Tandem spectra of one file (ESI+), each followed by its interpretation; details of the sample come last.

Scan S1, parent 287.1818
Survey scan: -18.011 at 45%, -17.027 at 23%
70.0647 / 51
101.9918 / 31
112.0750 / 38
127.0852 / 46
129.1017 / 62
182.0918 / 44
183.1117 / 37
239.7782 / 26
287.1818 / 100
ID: Ion formula C11H23N6O3+; adduct and structure open. This ion alone may not settle the call. Estimated probability 0.97. Retention 546 s. Energy setting: 35.
Peaks: m/z 70.0647 C4H8N+; m/z 112.0750 C6H10NO+; m/z 127.0852 C6H11N2O+; m/z 129.1017 C6H13N2O+; m/z 182.0918 C8H12N3O2+; m/z 183.1117 C9H15N2O2+; m/z 287.1818 C11H23N6O3+ precursor

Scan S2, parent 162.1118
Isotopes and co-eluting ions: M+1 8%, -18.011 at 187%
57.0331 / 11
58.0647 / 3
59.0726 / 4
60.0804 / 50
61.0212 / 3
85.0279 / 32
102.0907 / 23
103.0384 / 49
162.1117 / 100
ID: Ion formula C7H16NO3+; adduct and structure open. Likely class: Organonitrogen compounds. Estimated probability 1.00. Retention 515 s. Energy setting: 35.
Peaks: m/z 57.0331 C3H5O+; m/z 58.0647 C3H8N+; m/z 60.0804 C3H10N+; m/z 85.0279 C4H5O2+; m/z 102.0907 C5H12NO+; m/z 103.0384 C4H7O3+; m/z 162.1117 C7H16NO3+ precursor

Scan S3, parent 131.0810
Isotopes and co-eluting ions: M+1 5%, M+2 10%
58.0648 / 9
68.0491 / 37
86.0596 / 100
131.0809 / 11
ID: Likely formula C5H10N2O2 ([M+H]+, ion C5H11N2O2+). Likely class: Carboxylic acids and derivatives. Estimated probability 0.99. Retention 535 s. Energy setting: 35.
Peaks: m/z 58.0648 C3H8N+; m/z 68.0491 C4H6N+; m/z 86.0596 C4H8NO+; m/z 131.0809 C5H11N2O2+ precursor
Ranked candidates for C5H10N2O2 [M+H]+: 4-hydroxypyrrolidine-2-carboxamide, NC(=O)C1CC(O)CN1: 0.28; N-(3-hydroxypyrrolidin-2-yl)formamide, O=CNC1NCCC1O: 0.03; none of these: 0.69

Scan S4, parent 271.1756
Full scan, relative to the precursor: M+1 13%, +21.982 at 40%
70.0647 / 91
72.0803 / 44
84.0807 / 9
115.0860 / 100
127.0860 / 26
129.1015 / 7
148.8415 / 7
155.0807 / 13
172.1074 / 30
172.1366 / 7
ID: Likely formula C12H22N4O3 ([M+H]+, ion C12H23N4O3+). Estimated probability 0.99. Retention 519 s. Energy setting: 35.
Peaks: m/z 70.0647 C4H8N+; m/z 72.0803 C4H10N+; m/z 84.0807 C5H10N+; m/z 115.0860 C5H11N2O+; m/z 127.0860 C6H11N2O+; m/z 129.1015 C6H13N2O+; m/z 155.0807 C7H11N2O2+; m/z 172.1074 C7H14N3O2+
Ranked candidates for C12H22N4O3 [M+H]+: CC(C)C(N)C(=O)NCC(=O)N1CCCC1C(N)=O (in silico): 0.21; none of these: 0.79

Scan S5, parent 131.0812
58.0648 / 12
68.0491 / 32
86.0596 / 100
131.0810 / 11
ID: Likely formula C5H10N2O2 ([M+H]+, ion C5H11N2O2+). Likely class: Carboxylic acids and derivatives. Estimated probability 0.99. Retention 539 s. Energy setting: 35.
Peaks: m/z 58.0648 C3H8N+; m/z 68.0491 C4H6N+; m/z 86.0596 C4H8NO+; m/z 131.0810 C5H11N2O2+ precursor
Ranked candidates for C5H10N2O2 [M+H]+: 4-hydroxypyrrolidine-2-carboxamide, NC(=O)C1CC(O)CN1: 0.28; N-(3-hydroxypyrrolidin-2-yl)formamide, O=CNC1NCCC1O: 0.03; none of these: 0.69

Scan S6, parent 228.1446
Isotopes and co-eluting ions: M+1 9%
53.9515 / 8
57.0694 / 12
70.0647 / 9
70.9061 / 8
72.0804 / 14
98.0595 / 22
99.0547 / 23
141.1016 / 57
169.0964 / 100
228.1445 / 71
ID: Likely formula C9H17N5O2 ([M+H]+, ion C9H18N5O2+). Likely class: Carboxylic acids and derivatives. Estimated probability 0.95. Retention 524 s. Energy setting: 35.
Peaks: m/z 57.0694 C4H9+; m/z 70.0647 C4H8N+; m/z 72.0804 C4H10N+; m/z 98.0595 C5H8NO+; m/z 99.0547 C4H7N2O+; m/z 141.1016 C7H13N2O+; m/z 169.0964 C8H13N2O2+; m/z 228.1445 C9H18N5O2+ precursor
Ranked candidates for C9H17N5O2 [M+H]+: CC1NC(=O)C(CCCNC(=N)N)NC1=O (in silico): 0.15; none of these: 0.85

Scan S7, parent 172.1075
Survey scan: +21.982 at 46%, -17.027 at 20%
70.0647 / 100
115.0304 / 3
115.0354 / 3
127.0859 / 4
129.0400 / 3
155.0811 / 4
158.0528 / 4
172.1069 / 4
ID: Likely formula C7H13N3O2 ([M+H]+, ion C7H14N3O2+). Likely class: Carboxylic acids and derivatives. Estimated probability 0.96. Retention 533 s. Energy setting: 35.
Peaks: m/z 70.0647 C4H8N+; m/z 155.0811 C7H11N2O2+; m/z 172.1069 C7H14N3O2+ precursor
Ranked candidates for C7H13N3O2 [M+H]+: 1-(2-aminoacetyl)pyrrolidine-2-carboxamide, NCC(=O)N1CCCC1C(N)=O: 0.25; N-(2-aminoacetyl)pyrrolidine-2-carboxamide, NCC(=O)NC(=O)C1CCCN1: 0.03; none of these: 0.72

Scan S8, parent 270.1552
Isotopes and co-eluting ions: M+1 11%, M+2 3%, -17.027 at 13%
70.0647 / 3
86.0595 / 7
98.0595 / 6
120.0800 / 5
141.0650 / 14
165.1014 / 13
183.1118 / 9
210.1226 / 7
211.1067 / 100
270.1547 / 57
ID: Likely formula C11H19N5O3 ([M+H]+, ion C11H20N5O3+). Likely class: Carboxylic acids and derivatives. Estimated probability 0.96. Retention 549 s. Energy setting: 35.
Peaks: m/z 86.0595 C4H8NO+; m/z 98.0595 C5H8NO+; m/z 120.0800 C8H10N+; m/z 141.0650 C6H9N2O2+; m/z 165.1014 C9H13N2O+; m/z 183.1118 C9H15N2O2+; m/z 210.1226 C10H16N3O2+; m/z 211.1067 C10H15N2O3+; m/z 270.1547 C11H20N5O3+ precursor
Ranked candidates for C11H19N5O3 [M+H]+: N=C(N)NCCCC1NC(=O)C2CC(O)CN2C1=O (in silico): 0.20; none of these: 0.80

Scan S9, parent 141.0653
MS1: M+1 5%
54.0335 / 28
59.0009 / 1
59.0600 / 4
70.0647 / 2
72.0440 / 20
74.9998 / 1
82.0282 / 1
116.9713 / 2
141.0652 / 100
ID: Likely formula C6H8N2O2 ([M+H]+, ion C6H9N2O2+). Estimated probability 0.96. Retention 543 s. Energy setting: 35.
Peaks: m/z 54.0335 C3H4N+; m/z 59.0600 C2H7N2+; m/z 70.0647 C4H8N+; m/z 72.0440 C3H6NO+; m/z 82.0282 C4H4NO+; m/z 141.0652 C6H9N2O2+ precursor

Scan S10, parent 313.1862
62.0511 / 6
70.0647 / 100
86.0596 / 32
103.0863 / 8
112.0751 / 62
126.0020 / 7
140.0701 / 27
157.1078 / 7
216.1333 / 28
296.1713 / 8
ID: Likely formula C14H24N4O4 ([M+H]+, ion C14H25N4O4+). Likely class: Carboxylic acids and derivatives. Estimated probability 0.99. Retention 528 s. Energy setting: 35.
Peaks: m/z 70.0647 C4H8N+; m/z 86.0596 C4H8NO+; m/z 103.0863 C4H11N2O+; m/z 112.0751 C6H10NO+; m/z 140.0701 C7H10NO2+; m/z 157.1078 C6H13N4O+; m/z 216.1333 C9H18N3O3+

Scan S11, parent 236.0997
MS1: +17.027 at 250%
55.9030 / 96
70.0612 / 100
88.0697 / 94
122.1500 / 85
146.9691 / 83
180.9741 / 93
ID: Unassigned. Retention 542 s. Energy setting: 35.

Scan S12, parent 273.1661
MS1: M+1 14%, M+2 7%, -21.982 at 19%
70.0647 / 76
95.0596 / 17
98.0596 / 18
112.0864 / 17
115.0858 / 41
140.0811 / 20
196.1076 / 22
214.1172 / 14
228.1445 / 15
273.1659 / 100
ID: Likely formula C10H20N6O3 ([M+H]+, ion C10H21N6O3+). Likely class: Carboxylic acids and derivatives. Estimated probability 0.97. Retention 552 s. Energy setting: 35.
Peaks: m/z 70.0647 C4H8N+; m/z 95.0596 C5H7N2+; m/z 98.0596 C5H8NO+; m/z 112.0864 C5H10N3+; m/z 115.0858 C5H11N2O+; m/z 140.0811 C6H10N3O+; m/z 196.1076 C9H14N3O2+; m/z 214.1172 C9H16N3O3+; m/z 228.1445 C9H18N5O2+; m/z 273.1659 C10H21N6O3+ precursor

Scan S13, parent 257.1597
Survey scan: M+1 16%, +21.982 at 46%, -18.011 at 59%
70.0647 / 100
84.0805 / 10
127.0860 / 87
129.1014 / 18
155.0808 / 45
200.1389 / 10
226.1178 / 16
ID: Likely formula C11H20N4O3 ([M+H]+, ion C11H21N4O3+). Estimated probability 0.99. Retention 529 s. Energy setting: 35.
Peaks: m/z 70.0647 C4H8N+; m/z 84.0805 C5H10N+; m/z 127.0860 C6H11N2O+; m/z 129.1014 C6H13N2O+; m/z 155.0808 C7H11N2O2+; m/z 200.1389 C9H18N3O2+; m/z 226.1178 C10H16N3O3+
Ranked candidates for C11H20N4O3 [M+H]+: CNC(=O)C(C)NC(=O)C1CCCN1C(=O)CN (in silico): 0.10; none of these: 0.90

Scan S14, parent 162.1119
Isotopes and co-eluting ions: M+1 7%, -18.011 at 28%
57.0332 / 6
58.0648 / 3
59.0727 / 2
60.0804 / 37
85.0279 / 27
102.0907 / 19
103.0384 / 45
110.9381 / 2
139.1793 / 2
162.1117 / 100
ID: Ion formula C7H16NO3+; adduct and structure open. Estimated probability 1.00. Retention 524 s. Energy setting: 35.
Peaks: m/z 57.0332 C3H5O+; m/z 58.0648 C3H8N+; m/z 60.0804 C3H10N+; m/z 85.0279 C4H5O2+; m/z 102.0907 C5H12NO+; m/z 103.0384 C4H7O3+; m/z 162.1117 C7H16NO3+ precursor

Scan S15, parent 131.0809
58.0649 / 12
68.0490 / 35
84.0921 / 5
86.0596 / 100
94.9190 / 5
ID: Likely formula C5H10N2O2 ([M+H]+, ion C5H11N2O2+). Likely class: Carboxylic acids and derivatives. Estimated probability 0.99. Retention 548 s. Energy setting: 35.
Peaks: m/z 58.0649 C3H8N+; m/z 68.0490 C4H6N+; m/z 86.0596 C4H8NO+
Ranked candidates for C5H10N2O2 [M+H]+: 4-hydroxypyrrolidine-2-carboxamide, NC(=O)C1CC(O)CN1: 0.28; N-(3-hydroxypyrrolidin-2-yl)formamide, O=CNC1NCCC1O: 0.03; none of these: 0.69

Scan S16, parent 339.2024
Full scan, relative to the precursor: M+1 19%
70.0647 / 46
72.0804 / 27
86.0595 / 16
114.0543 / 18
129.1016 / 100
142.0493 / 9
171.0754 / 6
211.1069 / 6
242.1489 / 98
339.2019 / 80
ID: Likely formula C16H26N4O4 ([M+H]+, ion C16H27N4O4+). Likely class: Carboxylic acids and derivatives. Estimated probability 0.94. Retention 521 s. Energy setting: 35.
Peaks: m/z 70.0647 C4H8N+; m/z 72.0804 C4H10N+; m/z 86.0595 C4H8NO+; m/z 114.0543 C5H8NO2+; m/z 129.1016 C6H13N2O+; m/z 142.0493 C6H8NO3+; m/z 171.0754 C7H11N2O3+; m/z 211.1069 C10H15N2O3+; m/z 242.1489 C11H20N3O3+; m/z 339.2019 C16H27N4O4+ precursor

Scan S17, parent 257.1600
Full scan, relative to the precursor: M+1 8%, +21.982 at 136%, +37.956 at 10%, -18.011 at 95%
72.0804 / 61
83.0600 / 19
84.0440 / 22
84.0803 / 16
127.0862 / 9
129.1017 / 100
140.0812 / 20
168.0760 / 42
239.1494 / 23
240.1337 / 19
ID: Ion formula C11H21N4O3+; adduct and structure open. Likely class: Carboxylic acids and derivatives. Estimated probability 0.99. Retention 532 s. Energy setting: 35.
Peaks: m/z 72.0804 C4H10N+; m/z 83.0600 C4H7N2+; m/z 84.0440 C4H6NO+; m/z 84.0803 C5H10N+; m/z 127.0862 C6H11N2O+; m/z 129.1017 C6H13N2O+; m/z 140.0812 C6H10N3O+; m/z 168.0760 C7H10N3O2+; m/z 239.1494 C11H19N4O2+; m/z 240.1337 C11H18N3O3+

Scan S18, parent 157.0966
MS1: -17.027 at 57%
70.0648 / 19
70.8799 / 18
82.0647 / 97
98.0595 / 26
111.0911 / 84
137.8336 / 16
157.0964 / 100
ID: Ion formula C7H13N2O2+; adduct and structure open. Possibly formed in the source. Estimated probability 1.00. Retention 535 s. Energy setting: 35.
Peaks: m/z 70.0648 C4H8N+; m/z 82.0647 C5H8N+; m/z 98.0595 C5H8NO+; m/z 111.0911 C6H11N2+; m/z 157.0964 C7H13N2O2+ precursor

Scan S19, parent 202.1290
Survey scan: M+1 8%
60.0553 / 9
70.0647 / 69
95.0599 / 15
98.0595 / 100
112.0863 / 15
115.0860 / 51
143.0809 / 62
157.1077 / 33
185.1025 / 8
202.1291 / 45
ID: Likely formula C7H15N5O2 ([M+H]+, ion C7H16N5O2+). Likely class: Carboxylic acids and derivatives. Estimated probability 0.99. Retention 546 s. Energy setting: 35.
Peaks: m/z 70.0647 C4H8N+; m/z 95.0599 C5H7N2+; m/z 98.0595 C5H8NO+; m/z 112.0863 C5H10N3+; m/z 115.0860 C5H11N2O+; m/z 143.0809 C6H11N2O2+; m/z 157.1077 C6H13N4O+; m/z 185.1025 C7H13N4O2+; m/z 202.1291 C7H16N5O2+ precursor
Ranked candidates for C7H15N5O2 [M+H]+: NC(N)=NCCCC(N)C(=O)NC=O (in silico): 0.08; 5-(diaminomethylideneamino)-2-formamidopentanamide, NC(=O)C(CCCN=C(N)N)NC=O (in silico): 0.07; 2-(diaminomethylideneamino)-5-formamidopentanamide, NC(=O)C(CCCNC=O)N=C(N)N: 0.03; none of these: 0.82

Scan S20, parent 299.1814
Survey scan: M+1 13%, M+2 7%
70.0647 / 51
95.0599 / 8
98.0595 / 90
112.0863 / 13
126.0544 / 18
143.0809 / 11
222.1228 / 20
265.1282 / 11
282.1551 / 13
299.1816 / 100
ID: Likely formula C12H22N6O3 ([M+H]+, ion C12H23N6O3+). Likely class: Carboxylic acids and derivatives. Estimated probability 0.93. Retention 532 s. Energy setting: 35.
Peaks: m/z 70.0647 C4H8N+; m/z 95.0599 C5H7N2+; m/z 98.0595 C5H8NO+; m/z 112.0863 C5H10N3+; m/z 126.0544 C6H8NO2+; m/z 143.0809 C6H11N2O2+; m/z 222.1228 C11H16N3O2+; m/z 282.1551 C12H20N5O3+; m/z 299.1816 C12H23N6O3+ precursor
Ranked candidates for C12H22N6O3 [M+H]+: NC(=O)C(CCCN=C(N)N)NC(=O)CN1CCCC1=O (in silico): 0.09; NC(=O)C(CCCN=C(N)N)NC(=O)C1CCCN1C=O (in silico): 0.05; none of these: 0.86

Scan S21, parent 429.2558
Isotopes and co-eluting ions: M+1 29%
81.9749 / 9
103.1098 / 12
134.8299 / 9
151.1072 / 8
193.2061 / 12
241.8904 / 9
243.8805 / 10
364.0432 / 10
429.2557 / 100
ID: Unknown. Retention 533 s. Energy setting: 35.

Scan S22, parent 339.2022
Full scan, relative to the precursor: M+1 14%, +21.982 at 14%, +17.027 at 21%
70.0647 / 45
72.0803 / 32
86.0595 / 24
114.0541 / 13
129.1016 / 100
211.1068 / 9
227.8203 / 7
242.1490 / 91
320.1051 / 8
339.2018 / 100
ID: Likely formula C16H26N4O4 ([M+H]+, ion C16H27N4O4+). Likely class: Carboxylic acids and derivatives. Estimated probability 0.94. Retention 530 s. Energy setting: 35.
Peaks: m/z 70.0647 C4H8N+; m/z 72.0803 C4H10N+; m/z 86.0595 C4H8NO+; m/z 114.0541 C5H8NO2+; m/z 129.1016 C6H13N2O+; m/z 211.1068 C10H15N2O3+; m/z 242.1490 C11H20N3O3+; m/z 339.2018 C16H27N4O4+ precursor

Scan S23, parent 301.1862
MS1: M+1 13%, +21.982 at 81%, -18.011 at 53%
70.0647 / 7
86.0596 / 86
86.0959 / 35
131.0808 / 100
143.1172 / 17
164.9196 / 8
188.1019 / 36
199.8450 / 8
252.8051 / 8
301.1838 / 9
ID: Likely formula C13H24N4O4 ([M+H]+, ion C13H25N4O4+). Likely class: Carboxylic acids and derivatives. Estimated probability 0.98. Retention 547 s. Energy setting: 35.
Peaks: m/z 70.0647 C4H8N+; m/z 86.0596 C4H8NO+; m/z 86.0959 C5H12N+; m/z 131.0808 C5H11N2O2+; m/z 143.1172 C7H15N2O+; m/z 188.1019 C7H14N3O3+; m/z 301.1838 C13H25N4O4+ precursor
Ranked candidates for C13H24N4O4 [M+H]+: CC(C)CC(N)C(=O)NCC(=O)N1CC(O)CC1C(N)=O (in silico): 0.14; CCC(C)C(N)C(=O)NCC(=O)N1CC(O)CC1C(N)=O (in silico): 0.08; none of these: 0.78

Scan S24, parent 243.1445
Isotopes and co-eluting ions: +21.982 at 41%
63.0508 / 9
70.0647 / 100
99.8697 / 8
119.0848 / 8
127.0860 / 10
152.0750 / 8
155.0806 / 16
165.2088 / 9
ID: Likely formula C10H18N4O3 ([M+H]+, ion C10H19N4O3+). Estimated probability 0.95. Retention 547 s. Energy setting: 35.
Peaks: m/z 70.0647 C4H8N+; m/z 127.0860 C6H11N2O+; m/z 155.0806 C7H11N2O2+
Ranked candidates for C10H18N4O3 [M+H]+: CC(NC(=O)C1CCCN1C(=O)CN)C(N)=O (in silico): 0.23; none of these: 0.77

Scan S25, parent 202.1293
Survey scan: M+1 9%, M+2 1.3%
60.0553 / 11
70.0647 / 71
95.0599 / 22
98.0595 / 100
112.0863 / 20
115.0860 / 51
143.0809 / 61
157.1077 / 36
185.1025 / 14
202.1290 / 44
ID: Likely formula C7H15N5O2 ([M+H]+, ion C7H16N5O2+). Likely class: Carboxylic acids and derivatives. Estimated probability 0.99. Retention 552 s. Energy setting: 35.
Peaks: m/z 70.0647 C4H8N+; m/z 95.0599 C5H7N2+; m/z 98.0595 C5H8NO+; m/z 112.0863 C5H10N3+; m/z 115.0860 C5H11N2O+; m/z 143.0809 C6H11N2O2+; m/z 157.1077 C6H13N4O+; m/z 185.1025 C7H13N4O2+; m/z 202.1290 C7H16N5O2+ precursor
Ranked candidates for C7H15N5O2 [M+H]+: NC(N)=NCCCC(N)C(=O)NC=O (in silico): 0.08; 5-(diaminomethylideneamino)-2-formamidopentanamide, NC(=O)C(CCCN=C(N)N)NC=O (in silico): 0.07; 2-(diaminomethylideneamino)-5-formamidopentanamide, NC(=O)C(CCCNC=O)N=C(N)N: 0.03; none of these: 0.82

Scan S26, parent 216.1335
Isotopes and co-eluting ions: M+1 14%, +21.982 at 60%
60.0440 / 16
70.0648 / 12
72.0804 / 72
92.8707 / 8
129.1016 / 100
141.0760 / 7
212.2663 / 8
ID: Likely formula C9H17N3O3 ([M+H]+, ion C9H18N3O3+). Likely class: Carboxylic acids and derivatives. Estimated probability 0.90. Retention 522 s. Energy setting: 35.
Peaks: m/z 60.0440 C2H6NO+; m/z 70.0648 C4H8N+; m/z 72.0804 C4H10N+; m/z 129.1016 C6H13N2O+

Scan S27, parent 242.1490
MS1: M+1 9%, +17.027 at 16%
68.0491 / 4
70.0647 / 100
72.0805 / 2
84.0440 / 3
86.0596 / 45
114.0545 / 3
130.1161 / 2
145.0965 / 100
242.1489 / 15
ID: Ion formula C11H20N3O3+; adduct and structure open. Likely class: Carboxylic acids and derivatives. Estimated probability 0.99. Retention 531 s. Energy setting: 35.
Peaks: m/z 68.0491 C4H6N+; m/z 70.0647 C4H8N+; m/z 86.0596 C4H8NO+; m/z 145.0965 C6H13N2O2+; m/z 242.1489 C11H20N3O3+ precursor

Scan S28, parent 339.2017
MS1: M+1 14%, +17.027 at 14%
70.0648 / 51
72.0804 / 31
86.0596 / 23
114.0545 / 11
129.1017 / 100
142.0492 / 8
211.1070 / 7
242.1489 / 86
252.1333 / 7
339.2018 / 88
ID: Likely formula C16H26N4O4 ([M+H]+, ion C16H27N4O4+). Likely class: Carboxylic acids and derivatives. Estimated probability 0.94. Retention 527 s. Energy setting: 35.
Peaks: m/z 70.0648 C4H8N+; m/z 72.0804 C4H10N+; m/z 86.0596 C4H8NO+; m/z 114.0545 C5H8NO2+; m/z 129.1017 C6H13N2O+; m/z 142.0492 C6H8NO3+; m/z 211.1070 C10H15N2O3+; m/z 242.1489 C11H20N3O3+; m/z 252.1333 C12H18N3O3+; m/z 339.2018 C16H27N4O4+ precursor

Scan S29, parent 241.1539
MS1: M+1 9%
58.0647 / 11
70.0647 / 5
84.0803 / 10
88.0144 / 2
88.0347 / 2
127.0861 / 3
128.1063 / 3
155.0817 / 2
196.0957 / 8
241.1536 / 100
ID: Ion formula C12H21N2O3+; adduct and structure open. Likely class: Carboxylic acids and derivatives. Estimated probability 1.00. Retention 526 s. Energy setting: 35.
Peaks: m/z 58.0647 C3H8N+; m/z 70.0647 C4H8N+; m/z 84.0803 C5H10N+; m/z 127.0861 C6H11N2O+; m/z 128.1063 C7H14NO+; m/z 155.0817 C7H11N2O2+; m/z 196.0957 C10H14NO3+; m/z 241.1536 C12H21N2O3+ precursor
Ranked candidates: N,N-dimethyl-prolyl-proline, C[N+]1(C)CCCC1C(=O)N1CCCC1C(=O)O as [M]+: 0.30; CN(C)CCC=CC(=O)N1CCCC1C(=O)O as [M+H]+ (in silico): 0.03; none of these: 0.67

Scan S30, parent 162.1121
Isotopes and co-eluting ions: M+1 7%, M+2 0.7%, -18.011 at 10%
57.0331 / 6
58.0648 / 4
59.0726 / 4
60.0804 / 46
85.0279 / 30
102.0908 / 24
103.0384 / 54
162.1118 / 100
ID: Ion formula C7H16NO3+; adduct and structure open. Likely class: Organonitrogen compounds. Estimated probability 1.00. Retention 521 s. Energy setting: 35.
Peaks: m/z 57.0331 C3H5O+; m/z 58.0648 C3H8N+; m/z 60.0804 C3H10N+; m/z 85.0279 C4H5O2+; m/z 102.0908 C5H12NO+; m/z 103.0384 C4H7O3+; m/z 162.1118 C7H16NO3+ precursor

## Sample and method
Source: Homo sapiens
Instrument: Obitrap ID-X Tribrid
Sample metadata: decomposition stage: Skeletonised; time: 834 days post-mortem; clinical group: deceased body donor; material: tibial bone; method: HILIC, positive ESI, metabolomics
Data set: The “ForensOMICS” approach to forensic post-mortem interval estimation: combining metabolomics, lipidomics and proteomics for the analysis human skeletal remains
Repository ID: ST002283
